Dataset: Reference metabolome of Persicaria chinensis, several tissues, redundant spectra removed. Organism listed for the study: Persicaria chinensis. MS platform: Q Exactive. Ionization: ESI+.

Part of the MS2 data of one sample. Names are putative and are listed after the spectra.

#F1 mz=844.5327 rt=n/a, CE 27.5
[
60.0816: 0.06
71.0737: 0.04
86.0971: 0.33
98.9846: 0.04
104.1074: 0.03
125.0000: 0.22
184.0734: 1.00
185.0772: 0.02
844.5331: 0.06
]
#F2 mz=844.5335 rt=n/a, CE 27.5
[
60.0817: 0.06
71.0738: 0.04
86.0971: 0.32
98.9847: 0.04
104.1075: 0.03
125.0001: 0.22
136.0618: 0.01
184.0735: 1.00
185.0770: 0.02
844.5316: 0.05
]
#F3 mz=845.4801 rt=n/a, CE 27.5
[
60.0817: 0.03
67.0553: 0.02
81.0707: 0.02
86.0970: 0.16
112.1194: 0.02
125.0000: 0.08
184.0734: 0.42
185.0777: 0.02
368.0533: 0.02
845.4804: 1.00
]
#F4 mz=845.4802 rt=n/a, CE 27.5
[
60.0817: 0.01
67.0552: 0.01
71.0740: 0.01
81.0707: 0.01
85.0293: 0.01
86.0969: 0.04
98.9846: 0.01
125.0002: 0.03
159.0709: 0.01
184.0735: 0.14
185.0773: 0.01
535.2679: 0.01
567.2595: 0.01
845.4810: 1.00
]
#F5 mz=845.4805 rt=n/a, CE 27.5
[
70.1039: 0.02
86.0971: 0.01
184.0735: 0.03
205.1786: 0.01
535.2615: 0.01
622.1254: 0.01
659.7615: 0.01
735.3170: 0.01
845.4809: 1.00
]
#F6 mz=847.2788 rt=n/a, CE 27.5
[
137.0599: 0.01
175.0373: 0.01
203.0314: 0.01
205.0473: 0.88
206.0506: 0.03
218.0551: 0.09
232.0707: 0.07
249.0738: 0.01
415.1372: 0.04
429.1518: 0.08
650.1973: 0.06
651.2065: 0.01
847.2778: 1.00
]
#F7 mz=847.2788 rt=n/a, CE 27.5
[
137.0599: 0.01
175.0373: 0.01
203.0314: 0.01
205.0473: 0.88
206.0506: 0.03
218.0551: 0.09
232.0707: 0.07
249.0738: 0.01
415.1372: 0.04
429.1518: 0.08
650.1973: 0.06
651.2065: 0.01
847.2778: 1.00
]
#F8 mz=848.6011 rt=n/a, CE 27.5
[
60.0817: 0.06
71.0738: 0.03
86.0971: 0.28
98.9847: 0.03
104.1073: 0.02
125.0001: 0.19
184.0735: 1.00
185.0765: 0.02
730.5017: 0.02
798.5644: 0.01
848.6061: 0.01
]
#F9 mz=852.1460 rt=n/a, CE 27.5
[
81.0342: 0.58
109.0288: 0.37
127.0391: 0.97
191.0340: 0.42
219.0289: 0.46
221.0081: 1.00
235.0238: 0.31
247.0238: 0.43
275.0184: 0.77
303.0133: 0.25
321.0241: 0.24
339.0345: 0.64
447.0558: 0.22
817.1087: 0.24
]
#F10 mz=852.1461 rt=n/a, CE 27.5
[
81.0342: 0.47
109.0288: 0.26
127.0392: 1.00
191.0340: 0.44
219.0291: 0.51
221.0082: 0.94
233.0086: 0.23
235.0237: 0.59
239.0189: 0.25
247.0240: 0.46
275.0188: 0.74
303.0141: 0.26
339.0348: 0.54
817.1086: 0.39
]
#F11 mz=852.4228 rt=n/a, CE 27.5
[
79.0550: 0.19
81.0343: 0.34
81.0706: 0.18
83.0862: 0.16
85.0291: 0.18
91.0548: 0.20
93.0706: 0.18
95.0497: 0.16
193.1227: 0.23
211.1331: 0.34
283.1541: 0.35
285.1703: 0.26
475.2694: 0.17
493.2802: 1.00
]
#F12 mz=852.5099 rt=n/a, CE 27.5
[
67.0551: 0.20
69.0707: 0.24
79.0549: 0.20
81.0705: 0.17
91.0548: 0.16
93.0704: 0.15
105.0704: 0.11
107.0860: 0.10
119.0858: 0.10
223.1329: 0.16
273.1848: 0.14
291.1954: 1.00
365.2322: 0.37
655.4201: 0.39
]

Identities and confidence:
F1 (844.5327): Unknown.
F2 (844.5335): Unassigned.
F3 (845.4801): Not annotated.
F4 (845.4802): No confident match or formula.
F5 (845.4805): No annotation.
F6 (847.2788): Unassigned.
F7 (847.2788): Unknown.
F8 (848.6011): Not annotated.
F9 (852.1460): Ion C35H34NO24+, likely [M+NH4]+ of C35H30O24; structure open. Confidence 0.97.
Peak formulas, by exact mass: 817.1087: C35H29O23+ loss of H2O + NH3; 447.0558: C20H15O12+; 339.0345: C14H11O10+; 321.0241: C14H9O9+; 275.0184: C13H7O7+; 247.0238: C12H7O6+; 235.0238: C11H7O6+; 219.0289: C11H7O5+; 191.0340: C10H7O4+; 127.0391: C6H7O3+; 109.0288: C6H5O2+; 81.0342: C5H5O+
F10 (852.1461): Ion C35H34NO24+, likely [M+NH4]+ of C35H30O24; structure open. Likely class: Tannins. Confidence 0.97.
Peak formulas, by exact mass: 817.1086: C35H29O23+ loss of H2O + NH3; 339.0348: C14H11O10+; 275.0188: C13H7O7+; 247.0240: C12H7O6+; 239.0189: C10H7O7+; 235.0237: C11H7O6+; 219.0291: C11H7O5+; 191.0340: C10H7O4+; 127.0392: C6H7O3+; 109.0288: C6H5O2+; 81.0342: C5H5O+
F11 (852.4228): Ion C39H66NO19+, likely [M+NH4]+ of C39H62O19; structure open. Confidence 0.94.
Peak formulas, by exact mass: 493.2802: C27H41O8+; 475.2694: C27H39O7+; 285.1703: C15H25O5+; 283.1541: C15H23O5+; 211.1331: C12H19O3+; 193.1227: C12H17O2+; 95.0497: C6H7O+; 93.0706: C7H9+; 91.0548: C7H7+; 85.0291: C4H5O2+; 83.0862: C6H11+; 81.0706: C6H9+; 81.0343: C5H5O+; 79.0550: C6H7+
F12 (852.5099): Ion C45H74NO14+, likely [M+NH4]+ of C45H70O14; structure open.
Peak formulas, by exact mass: 655.4201: C39H59O8+; 365.2322: C21H33O5+; 291.1954: C18H27O3+; 273.1848: C18H25O2+; 223.1329: C13H19O3+; 119.0858: C9H11+; 107.0860: C8H11+; 105.0704: C8H9+; 93.0704: C7H9+; 91.0548: C7H7+; 81.0705: C6H9+; 79.0549: C6H7+; 69.0707: C5H9+; 67.0551: C5H7+
